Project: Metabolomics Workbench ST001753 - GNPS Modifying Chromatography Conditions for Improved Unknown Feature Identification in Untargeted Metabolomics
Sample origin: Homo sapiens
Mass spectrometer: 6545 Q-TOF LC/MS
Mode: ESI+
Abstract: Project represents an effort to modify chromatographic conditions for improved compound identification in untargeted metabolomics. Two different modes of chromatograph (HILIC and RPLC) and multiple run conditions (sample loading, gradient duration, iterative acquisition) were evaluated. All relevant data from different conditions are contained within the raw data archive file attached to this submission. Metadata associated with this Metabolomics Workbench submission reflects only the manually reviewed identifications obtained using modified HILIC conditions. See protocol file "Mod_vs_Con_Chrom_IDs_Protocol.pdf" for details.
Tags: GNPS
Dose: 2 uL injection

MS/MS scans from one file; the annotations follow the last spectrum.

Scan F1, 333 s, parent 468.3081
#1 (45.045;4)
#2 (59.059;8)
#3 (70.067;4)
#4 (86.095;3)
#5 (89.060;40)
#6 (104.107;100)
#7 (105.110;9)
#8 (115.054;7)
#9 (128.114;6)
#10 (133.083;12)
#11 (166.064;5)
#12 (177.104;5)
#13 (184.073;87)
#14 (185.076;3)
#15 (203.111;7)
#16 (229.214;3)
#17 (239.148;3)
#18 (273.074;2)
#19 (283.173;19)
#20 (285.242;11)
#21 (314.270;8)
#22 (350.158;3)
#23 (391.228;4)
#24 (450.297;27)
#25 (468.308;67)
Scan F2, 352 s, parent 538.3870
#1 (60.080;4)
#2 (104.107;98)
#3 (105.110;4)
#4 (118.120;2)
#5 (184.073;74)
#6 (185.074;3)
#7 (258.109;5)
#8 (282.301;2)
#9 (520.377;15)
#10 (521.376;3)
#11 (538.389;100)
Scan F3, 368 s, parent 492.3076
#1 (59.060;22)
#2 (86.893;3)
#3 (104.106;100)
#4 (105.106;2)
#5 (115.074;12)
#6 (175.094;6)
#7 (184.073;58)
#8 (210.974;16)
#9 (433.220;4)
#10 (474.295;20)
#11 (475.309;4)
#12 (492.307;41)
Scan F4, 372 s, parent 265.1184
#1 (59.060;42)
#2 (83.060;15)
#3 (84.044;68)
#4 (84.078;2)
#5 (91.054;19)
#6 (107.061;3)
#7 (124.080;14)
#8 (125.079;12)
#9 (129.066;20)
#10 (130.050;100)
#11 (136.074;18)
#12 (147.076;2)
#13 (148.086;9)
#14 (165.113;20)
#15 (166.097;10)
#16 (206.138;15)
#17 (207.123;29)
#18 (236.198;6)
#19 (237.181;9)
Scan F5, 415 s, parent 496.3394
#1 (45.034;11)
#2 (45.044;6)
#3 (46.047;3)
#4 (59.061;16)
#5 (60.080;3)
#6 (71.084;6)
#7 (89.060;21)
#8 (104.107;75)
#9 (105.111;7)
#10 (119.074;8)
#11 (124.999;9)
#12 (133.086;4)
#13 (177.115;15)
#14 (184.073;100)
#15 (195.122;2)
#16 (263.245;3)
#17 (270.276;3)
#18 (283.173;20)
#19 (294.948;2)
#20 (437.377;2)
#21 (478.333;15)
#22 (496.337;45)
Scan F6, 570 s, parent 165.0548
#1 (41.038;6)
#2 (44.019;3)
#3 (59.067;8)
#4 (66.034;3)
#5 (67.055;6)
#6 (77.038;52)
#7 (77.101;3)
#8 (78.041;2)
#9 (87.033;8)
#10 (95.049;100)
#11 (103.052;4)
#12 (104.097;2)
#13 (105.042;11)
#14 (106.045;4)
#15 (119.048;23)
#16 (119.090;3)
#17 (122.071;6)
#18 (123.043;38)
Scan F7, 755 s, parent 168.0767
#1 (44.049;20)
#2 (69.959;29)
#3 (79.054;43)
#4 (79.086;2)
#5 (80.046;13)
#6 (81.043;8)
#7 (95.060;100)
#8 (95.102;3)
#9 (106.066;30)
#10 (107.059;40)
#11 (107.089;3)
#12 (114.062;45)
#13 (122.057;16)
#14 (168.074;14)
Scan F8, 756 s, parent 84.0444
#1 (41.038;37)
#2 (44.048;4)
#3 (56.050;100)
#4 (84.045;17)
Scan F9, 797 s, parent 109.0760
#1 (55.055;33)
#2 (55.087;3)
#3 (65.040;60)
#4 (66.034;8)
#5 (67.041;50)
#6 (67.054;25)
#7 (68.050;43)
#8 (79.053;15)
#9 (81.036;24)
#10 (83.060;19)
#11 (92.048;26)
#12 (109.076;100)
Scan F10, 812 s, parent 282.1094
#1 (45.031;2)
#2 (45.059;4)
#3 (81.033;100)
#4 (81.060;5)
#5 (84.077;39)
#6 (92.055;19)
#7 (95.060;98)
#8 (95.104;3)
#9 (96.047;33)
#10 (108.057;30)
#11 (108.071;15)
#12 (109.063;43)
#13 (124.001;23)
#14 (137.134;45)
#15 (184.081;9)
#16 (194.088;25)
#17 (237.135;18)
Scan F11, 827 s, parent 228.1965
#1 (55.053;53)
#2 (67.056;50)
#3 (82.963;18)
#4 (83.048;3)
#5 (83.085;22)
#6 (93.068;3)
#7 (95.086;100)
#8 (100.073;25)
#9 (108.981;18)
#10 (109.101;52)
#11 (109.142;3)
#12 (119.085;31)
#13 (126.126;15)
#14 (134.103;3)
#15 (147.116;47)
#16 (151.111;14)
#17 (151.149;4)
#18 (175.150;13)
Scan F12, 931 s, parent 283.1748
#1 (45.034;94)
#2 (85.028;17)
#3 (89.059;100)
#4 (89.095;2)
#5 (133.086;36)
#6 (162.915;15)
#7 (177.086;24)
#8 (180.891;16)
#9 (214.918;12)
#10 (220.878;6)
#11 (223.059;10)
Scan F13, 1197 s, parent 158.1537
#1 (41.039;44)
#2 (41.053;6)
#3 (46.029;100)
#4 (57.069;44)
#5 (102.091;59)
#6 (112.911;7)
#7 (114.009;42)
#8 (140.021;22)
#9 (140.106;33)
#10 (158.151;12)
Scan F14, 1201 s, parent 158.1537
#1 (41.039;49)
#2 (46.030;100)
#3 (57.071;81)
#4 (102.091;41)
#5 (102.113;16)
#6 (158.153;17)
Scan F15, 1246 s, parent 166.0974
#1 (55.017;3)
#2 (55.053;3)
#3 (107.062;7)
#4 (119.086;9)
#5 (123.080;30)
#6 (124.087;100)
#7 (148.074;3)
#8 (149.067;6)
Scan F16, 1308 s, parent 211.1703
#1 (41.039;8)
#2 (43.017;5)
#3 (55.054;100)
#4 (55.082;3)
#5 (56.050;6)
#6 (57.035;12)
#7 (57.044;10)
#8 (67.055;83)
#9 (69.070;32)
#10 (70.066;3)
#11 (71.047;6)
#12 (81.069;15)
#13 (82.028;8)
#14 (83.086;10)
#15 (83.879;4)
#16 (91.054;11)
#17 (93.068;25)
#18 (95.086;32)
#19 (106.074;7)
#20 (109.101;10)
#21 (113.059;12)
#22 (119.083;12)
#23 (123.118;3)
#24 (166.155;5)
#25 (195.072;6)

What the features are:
F1 (468.3081): lysophosphatidylcholine; LPC 14:0; C22H46NO7P; [M+H]+.
Fragment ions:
  m/z 468.308 precursor
  m/z 450.297 C22H45NO6P+
  m/z 314.270 C18H36NO3+
  m/z 285.242 C17H33O3+
  m/z 184.073 C5H15NO4P+
  m/z 166.064 C12H8N+
  m/z 115.054 C9H7+
  m/z 104.107 C5H14NO+
  m/z 89.060 C4H9O2+
F2 (538.3870): Level 3: LPC 19:0 | C27H56NO7P | [M+H]+.
Fragment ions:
  m/z 538.389 precursor
  m/z 520.377 C27H55NO6P+
  m/z 258.109 C8H21NO6P+
  m/z 184.073 C5H15NO4P+
  m/z 104.107 C5H14NO+
F3 (492.3076): Lipid: LPC 16:2 (C24H46NO7P, [M+H]+).
Fragment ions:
  m/z 492.307 precursor
  m/z 474.295 C24H45NO6P+
  m/z 184.073 C5H15NO4P+
  m/z 115.074 C6H11O2+
  m/z 104.106 C5H14NO+
F4 (265.1184): Formula C13H16N2O4, ion [M+H]+. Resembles Phenylacetylglutamine (N=C(O)CCC(N=C(O)Cc1ccccc1)C(=O)O) but not peak for peak; possibly an isomer. (Organic acids and derivatives > Carboxylic acids and derivatives).
Fragment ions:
  m/z 147.076 C5H11N2O3+
  m/z 130.050 C5H8NO3+
  m/z 129.066 C5H9N2O2+
  m/z 91.054 C7H7+
  m/z 84.044 C4H6NO+
  m/z 83.060 C4H7N2+
F5 (496.3394): Lipid: LPC 16:0 (C24H50NO7P, [M+H]+).
Fragment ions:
  m/z 496.337 precursor
  m/z 184.073 C5H15NO4P+
  m/z 124.999 C2H6O4P+
  m/z 104.107 C5H14NO+
  m/z 45.034 C2H5O+
F6 (165.0548): Composition C9H9O3+; not identified further.
Fragment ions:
  m/z 123.043 C7H7O2+
  m/z 119.048 C8H7O+
  m/z 95.049 C6H7O+
  m/z 77.038 C6H5+
  m/z 67.055 C5H7+
  m/z 41.038 C3H5+
F7 (168.0767): Likely formula C7H9N3O2 ([M+H]+, ion C7H10N3O2+).
Possible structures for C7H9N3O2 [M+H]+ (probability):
  39% Spinacine, O=C(O)C1Cc2[nH]cnc2CN1
  4% O=C(O)C1Cc2cn[nH]c2CN1
  57% not listed
Fragment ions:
  m/z 95.060 C5H7N2+
  m/z 79.054 C6H7+
  m/z 44.049 C2H6N+
F8 (84.0444): Likely formula C4H5NO ([M+H]+, ion C4H6NO+).
Fragment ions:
  m/z 84.045 precursor
  m/z 56.050 C3H6N+
  m/z 41.038 C3H5+
F9 (109.0760): Composition C6H9N2+; not identified further.
Fragment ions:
  m/z 109.076 precursor
  m/z 83.060 C4H7N2+
  m/z 68.050 C4H6N+
  m/z 67.054 C5H7+
  m/z 66.034 C4H4N+
  m/z 65.040 C5H5+
  m/z 55.055 C4H7+
F10 (282.1094): Unassigned.
F11 (228.1965): Composition C13H26NO2+; not identified further.
Fragment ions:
  m/z 151.149 C11H19+
  m/z 151.111 C10H15O+
  m/z 147.116 C11H15+
  m/z 119.085 C9H11+
  m/z 109.101 C8H13+
  m/z 95.086 C7H11+
  m/z 83.085 C6H11+
  m/z 55.053 C4H7+
F12 (283.1748): [M+H]+ of C12H26O7: Hexaethylene glycol, OCCOCCOCCOCCOCCOCCO, or an isomer much like it. Likely class: Organooxygen compounds.
Possible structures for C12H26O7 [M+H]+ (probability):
  47% Hexaethylene glycol, OCCOCCOCCOCCOCCOCCO
  53% not listed
Fragment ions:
  m/z 133.086 C6H13O3+
  m/z 89.059 C4H9O2+
  m/z 85.028 C4H5O2+
  m/z 45.034 C2H5O+
F13 (158.1537): Likely formula C9H19NO ([M+H]+, ion C9H20NO+). Likely class: Carboxylic acids and derivatives.
Fragment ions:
  m/z 102.091 C5H12NO+
  m/z 57.069 C4H9+
  m/z 46.029 CH4NO+
  m/z 41.039 C3H5+
F14 (158.1537): Likely formula C9H19NO ([M+H]+, ion C9H20NO+).
Fragment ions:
  m/z 158.153 precursor
  m/z 102.091 C5H12NO+
  m/z 57.071 C4H9+
  m/z 46.030 CH4NO+
  m/z 41.039 C3H5+
F15 (166.0974): Likely formula C8H11N3O ([M+H]+, ion C8H12N3O+).
Possible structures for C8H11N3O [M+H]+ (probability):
  7% CC(=O)Nc1cc(C)cc(N)n1 (in silico)
  5% CC(=O)Nc1nc(N)ccc1C (in silico)
  5% CC(=O)Nc1ccc(C)c(N)n1 (in silico)
  83% not listed
Fragment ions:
  m/z 124.087 C6H10N3+
F16 (211.1703): Composition C13H23O2+; not identified further.
Fragment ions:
  m/z 113.059 C6H9O2+
  m/z 109.101 C8H13+
  m/z 95.086 C7H11+
  m/z 91.054 C7H7+
  m/z 83.086 C6H11+
  m/z 81.069 C6H9+
  m/z 69.070 C5H9+
  m/z 67.055 C5H7+
  m/z 55.054 C4H7+
  m/z 43.017 C2H3O+
  m/z 41.039 C3H5+
